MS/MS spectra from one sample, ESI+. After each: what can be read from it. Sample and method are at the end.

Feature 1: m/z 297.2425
big peaks: 109.101 [C8H13+]	279.232 [C18H31O2+]. mid-size peaks: 95.086 [C7H11+]	121.101	123.117 [C9H15+]	137.096 [C9H13O+]	139.112 [C9H15O+]	149.133 [C11H17+]	233.227 [C17H29+]	261.221 [C18H29O+].
Interpretation: Ion C18H33O3+, likely [M+H]+ of C18H32O3; structure open. RT = 586 s

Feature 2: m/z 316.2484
big peaks: 267.196 [C16H27O3+]. mid-size peaks: 151.112 [C10H15O+]	221.190 [C15H25O+]	249.185 [C16H25O2+]	281.211 [C17H29O3+]. small peaks: 99.081 [C6H11O+]	137.096 [C9H13O+]	203.180 [C15H23+]	239.201 [C15H27O2+]	285.206 [C16H29O4+].
Interpretation: The ion is C17H34NO4+. RT = 587 s

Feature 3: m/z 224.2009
big peaks: 138.128 [C9H16N+]	224.201 [C14H26NO+ precursor]. mid-size peaks: 121.101. small peaks: 82.065	86.097 [C5H12N+]	93.070	95.086	110.097.
Interpretation: Ion C14H26NO+, likely [M+H]+ of C14H25NO; structure open. RT = 588 s

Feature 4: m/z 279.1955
big peaks: 247.169 [C16H23O2+]. mid-size peaks: 95.086 [C7H11+]	219.174 [C15H23O+]	229.159 [C16H21O+]	279.196 [C17H27O3+ precursor]. small peaks: 81.070 [C6H9+]	109.101 [C8H13+]	121.101	145.101 [C11H13+]	201.164 [C15H21+].
Interpretation: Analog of Methyl jasmonate (CCC=CCC1C(=O)CCC1CC(=O)OC); mass difference +54.0470, +C4H6. (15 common, 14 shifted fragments) Ion C17H27O3+, neutral C17H26O3. Treat the relationship as a lead only. RT = 589 s

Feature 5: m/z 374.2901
big peaks: 81.070 [C6H9+]	95.086 [C7H11+]	289.216 [C19H29O2+]	293.248 [C19H33O2+]	307.227 [C19H31O3+]. mid-size peaks: 109.101 [C8H13+]	121.101	261.221 [C18H29O+]	279.232 [C18H31O2+]	339.253 [C20H35O4+].
Interpretation: The ion is C20H40NO5+. RT = 589 s

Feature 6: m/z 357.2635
big peaks: 81.070 [C6H9+]	95.086 [C7H11+]	109.101 [C8H13+]	289.216	307.227. mid-size peaks: 83.086 [C6H11+]	121.101	123.117 [C9H15+]	279.232 [C18H31O2+]	357.263 [C20H37O5+ precursor].
Interpretation: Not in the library, but it fragments like 8-hydroxy-8-(3-octyloxiran-2-yl)octanoic acid (CCCCCCCCC1OC1C(O)CCCCCCC(=O)O) offset by +42.0106 = +C2H2O. 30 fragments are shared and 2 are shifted. So [M+H]+ of C20H36O5. The scaffold is a hypothesis. RT = 590 s

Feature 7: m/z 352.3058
big peaks: 89.060. mid-size peaks: 85.101 [C6H13+]	133.086	195.123 [C8H19O5+]	335.279 [C18H39O5+]. small peaks: 107.070 [C4H11O3+]	151.097 [C6H15O4+]	177.112	229.217	289.120.
Interpretation: Ion C18H42NO5+, likely [M+NH4]+ of C18H38O5; structure open. Likely class: Organooxygen compounds. RT = 590 s.
Structure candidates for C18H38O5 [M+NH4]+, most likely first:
  2-[2-[2-(2-decoxyethoxy)ethoxy]ethoxy]ethanol, CCCCCCCCCCOCCOCCOCCOCCO, p=0.37
  2-[2-[2-[2-(8-methylnonoxy)ethoxy]ethoxy]ethoxy]ethanol, CC(C)CCCCCCCOCCOCCOCCOCCO, p=0.05
  not listed, p=0.58

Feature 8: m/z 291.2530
big peaks: 89.060. mid-size peaks: 85.101 [C6H13+]	133.086	151.097 [C6H15O4+]	259.170. small peaks: 95.086 [C7H11+]	147.081	259.134	273.185	277.143.
Interpretation: The ion is C16H35O4+. This ion alone may not settle the call. RT = 591 s

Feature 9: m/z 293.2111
big peaks: 275.201 [C18H27O2+]. mid-size peaks: 79.054 [C6H7+]	105.070 [C8H9+]	107.049 [C7H7O+]	107.086 [C8H11+]	119.086 [C9H11+]	133.101 [C10H13+]	147.117 [C11H15+]	149.096 [C10H13O+]. small peaks: 93.070 [C7H9+].
Interpretation: The ion is C18H29O3+. RT = 592 s

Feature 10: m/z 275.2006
big peaks: 275.201 [C18H27O2+ precursor]. mid-size peaks: 93.070 [C7H9+]	95.086 [C7H11+]	105.070 [C8H9+]	119.086 [C9H11+]	133.101 [C10H13+]	147.117 [C11H15+]	149.096 [C10H13O+]	215.144 [C15H19O+]	257.190 [C18H25O+].
Interpretation: The ion is C18H27O2+. Likely class: Fatty Acyls. Possibly an in-source product of scan 9. RT = 593 s

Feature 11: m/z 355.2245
big peaks: 199.073 [C6H16O5P+]. mid-size peaks: 83.086 [C6H11+]	98.984 [H4O4P+]	101.096 [C6H13O+]	109.101 [C8H13+]	143.010 [C2H8O5P+]	255.136 [C10H24O5P+]. small peaks: 95.086 [C7H11+]	299.162 [C12H28O6P+]	355.227 [C16H36O6P+ precursor].
Interpretation: Ion C16H36O6P+, likely [M+H]+ of C16H35O6P; structure open. Likely class: Organic phosphoric acids and derivatives. RT = 594 s.
Structure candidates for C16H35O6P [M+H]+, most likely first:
  CCCCOCCOP(=O)(OCCCC)OCCOCCCC (in silico), p=0.22
  not listed, p=0.78

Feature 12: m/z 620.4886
big peaks: 620.489 [C37H66NO6+ precursor]. mid-size peaks: 290.212 [C18H28NO2+]. small peaks: 81.070	95.086	262.217 [C17H28NO+]	308.222 [C18H30NO3+]	313.273 [C19H37O3+]	364.251	382.259 [C21H36NO5+]	602.480.
Interpretation: Ion formula probably C37H66NO6+. RT = 595 s

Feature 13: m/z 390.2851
big peaks: 135.117 [C10H15+]	153.127 [C10H17O+]	231.159 [C12H23O4+]. mid-size peaks: 97.101 [C7H13+]	125.096 [C8H13O+]	157.122 [C9H17O2+]	171.138 [C10H19O2+]	199.133 [C11H19O3+]	203.128 [C10H19O4+]	217.144 [C11H21O4+].
Interpretation: Ion C20H40NO6+, likely [M+NH4]+ of C20H36O6; structure open. RT = 596 s

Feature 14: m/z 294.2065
big peaks: 221.117 [C13H17O3+]. mid-size peaks: 161.096 [C11H13O+]	165.055 [C9H9O3+]	203.107. small peaks: 175.112 [C12H15O+]	179.107 [C11H15O2+]	277.180.
Interpretation: The ion is C17H28NO3+. Likely class: Benzene and substituted derivatives. RT = 597 s

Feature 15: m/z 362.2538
big peaks: 189.112 [C9H17O4+]	203.128 [C10H19O4+]. mid-size peaks: 83.086 [C6H11+]	97.101 [C7H13+]	111.081 [C7H11O+]	125.096 [C8H13O+]	139.075 [C8H11O2+]	157.086 [C8H13O3+]. small peaks: 143.107 [C8H15O2+]	171.102 [C9H15O3+].
Interpretation: The ion is C18H36NO6+. Likely class: Fatty Acyls. RT = 597 s

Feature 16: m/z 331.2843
big peaks: 81.070 [C6H9+]	83.086 [C6H11+]	95.086 [C7H11+]	109.101 [C8H13+]	115.039 [C5H7O3+]	149.133 [C11H17+]	271.169	313.274 [C19H37O3+]. mid-size peaks: 97.101 [C7H13+]	167.143 [C11H19O+].
Interpretation: Ion C19H39O4+, likely [M+H]+ of C19H38O4; structure open. RT = 598 s

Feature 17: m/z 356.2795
big peaks: 121.065 [C8H9O+]	165.091 [C10H13O2+]	227.128 [C12H19O4+]. mid-size peaks: 89.060	133.086. small peaks: 93.070 [C7H9+]	95.086 [C7H11+]	109.101 [C8H13+]	139.075 [C8H11O2+]	321.243 [C20H33O3+].
Interpretation: Ion C20H38NO4+, likely [M+NH4]+ of C20H34O4; structure open. Likely class: Benzene and substituted derivatives. RT = 598 s.
Structure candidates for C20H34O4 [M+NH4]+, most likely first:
  CC(C)(C)CC(C)(C)c1ccc(OCCOCCOCCO)cc1, p=0.49
  not listed, p=0.51

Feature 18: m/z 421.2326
big peaks: 421.233 [C18H39NaO7P+ precursor]. mid-size peaks: 146.982 [C2H5NaO4P+]	321.144 [C12H27NaO6P+]. small peaks: 95.086	109.101	121.101	141.089 [C6H14NaO2+]	147.117	203.044 [C6H13NaO4P+]	221.055 [C6H15NaO5P+].
Interpretation: Ion C18H39NaO7P+, likely [M+Na]+ of C18H39O7P; structure open. Likely class: Organic phosphoric acids and derivatives. RT = 599 s.
Structure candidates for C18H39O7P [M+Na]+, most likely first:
  Tri(butoxyethyl)phosphate, CCCCOCCOP(=O)(OCCOCCCC)OCCOCCCC, p=0.17
  not listed, p=0.83

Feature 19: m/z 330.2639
big peaks: 281.211 [C17H29O3+]. mid-size peaks: 169.105	229.126	253.216 [C16H29O2+]	263.201 [C17H27O2+]. small peaks: 81.070 [C6H9+]	95.086 [C7H11+]	135.117 [C10H15+]	284.194	295.227 [C18H31O3+].
Interpretation: Ion C18H36NO4+, likely [M+NH4]+ of C18H32O4; structure open. RT = 601 s

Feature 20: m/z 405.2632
big peaks: 149.024 [C8H5O3+]. mid-size peaks: 109.101 [C8H13+]	127.112 [C8H15O+]. small peaks: 81.070 [C6H9+]	95.086 [C7H11+]	107.085 [C8H11+]	119.086	123.080 [C8H11O+]	133.102 [C10H13+]	167.034 [C8H7O4+].
Interpretation: Ion C24H37O5+, likely [M+H]+ of C24H36O5; structure open. Likely class: Benzene and substituted derivatives. RT = 601 s.
Structure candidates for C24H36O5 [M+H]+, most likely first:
  2-O-octanoyl 1-O-octyl benzene-1,2-dicarboxylate, CCCCCCCCOC(=O)c1ccccc1C(=O)OC(=O)CCCCCCC, p=0.07
  CCCCC(CC)COC(=O)c1ccccc1C(=O)OCC(CC)CCC(C)=O (in silico), p=0.05
  CCCCCCCCOC(=O)c1ccccc1C(=O)OCCCCCCCC=O (in silico), p=0.03
  not listed, p=0.85

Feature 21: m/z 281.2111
big peaks: 249.185 [C16H25O2+]. mid-size peaks: 203.180 [C15H23+]	221.190 [C15H25O+]. small peaks: 81.070 [C6H9+]	95.086 [C7H11+]	133.101 [C10H13+]	135.117 [C10H15+]	147.117 [C11H15+]	231.174 [C16H23O+]	281.212 [C17H29O3+ precursor].
Interpretation: The ion is C17H29O3+. RT = 602 s

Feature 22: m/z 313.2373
big peaks: 249.149	263.201 [C17H27O2+]	281.212 [C17H29O3+]. mid-size peaks: 81.070 [C6H9+]	95.086 [C7H11+]	109.101 [C8H13+]	111.044 [C6H7O2+]	135.117 [C10H15+]	281.177	313.238 [C18H33O4+ precursor].
Interpretation: The ion is C18H33O4+. RT = 602 s

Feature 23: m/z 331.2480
big peaks: 95.086 [C7H11+]	101.060 [C5H9O2+]	111.044 [C6H7O2+]	129.055 [C6H9O3+]	147.065 [C6H11O4+]	201.112 [C10H17O4+]	313.274. mid-size peaks: 81.070 [C6H9+]	85.101 [C6H13+]	109.101 [C8H13+].
Interpretation: Ion C18H35O5+, likely [M+H]+ of C18H34O5; structure open. RT = 602 s

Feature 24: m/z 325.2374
big peaks: 81.070 [C6H9+]	95.086 [C7H11+]	121.065 [C8H9O+]	177.127 [C12H17O+]	257.190 [C18H25O+]. mid-size peaks: 83.086 [C6H11+]	107.086 [C8H11+]	109.101 [C8H13+]	111.081 [C7H11O+]	275.201 [C18H27O2+].
Interpretation: The ion is C19H33O4+. RT = 602 s

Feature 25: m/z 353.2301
big peaks: 353.229 [C18H34NaO5+ precursor]. mid-size peaks: 81.070 [C6H9+]	95.086 [C7H11+]	109.101 [C8H13+]	119.086 [C9H11+]	121.101	123.117 [C9H15+]	133.102 [C10H13+]	135.117 [C10H15+]	139.112 [C9H15O+].
Interpretation: Ion C18H34NaO5+, likely [M+Na]+ of C18H34O5; structure open. This ion alone may not settle the call. RT = 603 s

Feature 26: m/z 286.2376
big peaks: 251.201 [C16H27O2+]	269.211 [C16H29O3+]. mid-size peaks: 81.070 [C6H9+]	95.086 [C7H11+]	155.143 [C10H19O+]	205.195 [C15H25+]	223.206 [C15H27O+]. small peaks: 79.054 [C6H7+]	121.101	135.117 [C10H15+].
Interpretation: The ion is C16H32NO3+. RT = 604 s

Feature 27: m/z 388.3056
big peaks: 303.232 [C20H31O2+]	321.243 [C20H33O3+]. mid-size peaks: 81.070 [C6H9+]	95.086 [C7H11+]	109.101 [C8H13+]	121.101	275.237 [C19H31O+]	293.248 [C19H33O2+]	307.263 [C20H35O2+]	353.269 [C21H37O4+].
Interpretation: The ion is C21H42NO5+. RT = 604 s

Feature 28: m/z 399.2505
big peaks: 199.073 [C6H16O5P+]. mid-size peaks: 83.086 [C6H11+]	98.984 [H4O4P+]	101.096 [C6H13O+]	143.011 [C2H8O5P+]	299.162 [C12H28O6P+]. small peaks: 81.070	95.086	109.102	121.101.
Interpretation: C18H39O7P, [M+H]+: Tri(butoxyethyl)phosphate or an isomer (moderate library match). CCCCOCCOP(=O)(OCCOCCCC)OCCOCCCC. Class: Organic acids and derivatives / Organic phosphoric acids and derivatives. RT = 605 s

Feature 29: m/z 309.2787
big peaks: 81.070 [C6H9+]	83.086 [C6H11+]	95.086 [C7H11+]	97.101 [C7H13+]	109.101 [C8H13+]	111.117 [C8H15+]	123.117 [C9H15+]. mid-size peaks: 121.101	161.133 [C12H17+]	273.258 [C20H33+].
Interpretation: The ion is C20H37O2+. RT = 605 s

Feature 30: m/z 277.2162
big peaks: 277.216 [C18H29O2+ precursor]. mid-size peaks: 79.054 [C6H7+]	81.070 [C6H9+]	93.070 [C7H9+]	95.049 [C6H7O+]	95.086 [C7H11+]	105.070 [C8H9+]	107.086 [C8H11+]	151.112 [C10H15O+]	161.133 [C12H17+].
Interpretation: The ion is C18H29O2+. Possibly formed in the source. RT = 606 s

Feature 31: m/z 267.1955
big peaks: 109.065 [C7H9O+]	121.101	235.169 [C15H23O2+]. mid-size peaks: 81.070 [C6H9+]	93.070 [C7H9+]	95.086 [C7H11+]	107.086 [C8H11+]	109.101 [C8H13+]	133.101 [C10H13+]	179.143 [C12H19O+].
Interpretation: The ion is C16H27O3+. Possibly formed in the source. RT = 607 s

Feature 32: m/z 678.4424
big peaks: 227.128 [C12H19O4+]	245.139 [C12H21O5+]	311.258 [C19H35O3+]	481.353 [C28H49O6+]. mid-size peaks: 97.101 [C7H13+]	125.096 [C8H13O+]	189.112 [C9H17O4+]. small peaks: 81.070 [C6H9+]	83.086 [C6H11+]	171.102 [C9H15O3+].
Interpretation: Ion C34H64NO12+, likely [M+NH4]+ of C34H60O12; structure open. RT = 610 s

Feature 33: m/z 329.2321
big peaks: 95.086 [C7H11+]	265.180 [C16H25O3+]	283.190 [C16H27O4+]. mid-size peaks: 81.070 [C6H9+]	111.044 [C6H7O2+]	121.101	141.091 [C8H13O2+]	209.190 [C14H25O+]	237.185 [C15H25O2+]	279.232.
Interpretation: Ion C18H33O5+, likely [M+H]+ of C18H32O5; structure open. RT = 610 s

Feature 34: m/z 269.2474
big peaks: 109.101 [C8H13+]	123.117 [C9H15+]. mid-size peaks: 81.070 [C6H9+]	83.086 [C6H11+]	95.086 [C7H11+]	121.101	135.117 [C10H15+]	137.133 [C10H17+]	149.133	191.179 [C14H23+].
Interpretation: Ion C17H33O2+, likely [M+H]+ of C17H32O2; structure open. RT = 611 s

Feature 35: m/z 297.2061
big peaks: 81.070 [C6H9+]	95.086 [C7H11+]	121.101	279.232. mid-size peaks: 93.070 [C7H9+]	107.086 [C8H11+]	109.101 [C8H13+]	135.117 [C10H15+]	243.211	261.221.
Interpretation: The ion is C17H29O4+. RT = 611 s

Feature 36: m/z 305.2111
big peaks: 273.185 [C18H25O2+]. mid-size peaks: 161.096 [C11H13O+]. small peaks: 105.070 [C8H9+]	119.086 [C9H11+]	133.101 [C10H13+]	145.101 [C11H13+]	157.101 [C12H13+]	245.190 [C17H25O+]	255.175 [C18H23O+]	305.212 [C19H29O3+ precursor].
Interpretation: The ion is C19H29O3+. RT = 611 s

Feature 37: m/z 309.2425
big peaks: 277.216 [C18H29O2+]. mid-size peaks: 81.070 [C6H9+]	93.070 [C7H9+]	95.086 [C7H11+]	107.086 [C8H11+]	109.101 [C8H13+]	165.127 [C11H17O+]	193.122 [C12H17O2+]	221.154 [C14H21O2+]	309.242 [C19H33O3+ precursor].
Interpretation: The ion is C19H33O3+. Likely class: Fatty Acyls. RT = 612 s

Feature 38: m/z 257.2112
big peaks: 95.086 [C7H11+]	99.081 [C6H11O+]	109.101 [C8H13+]	123.117 [C9H15+]	189.164 [C14H21+]	243.196 [C14H27O3+]. mid-size peaks: 81.070 [C6H9+]	97.101 [C7H13+]	179.179 [C13H23+]	207.175 [C14H23O+].
Interpretation: The ion is C15H29O3+. RT = 613 s

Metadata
MS platform: Q Exactive
Preparation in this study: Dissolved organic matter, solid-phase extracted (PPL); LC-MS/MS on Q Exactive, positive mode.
Study design: Dissolved organic matter samples were analysed by LC-MS/MS as part of an inter-laboratory comparison. Sample types appear to be A, M and mixtures of A with M at different proportions, with triplicate runs.
This injection: material: dissolved organic matter; method: Q Exactive, positive mode, MS2
Data set: DOM Interlab-LCMS Lab1
Tags: DOM, Interlab compariso
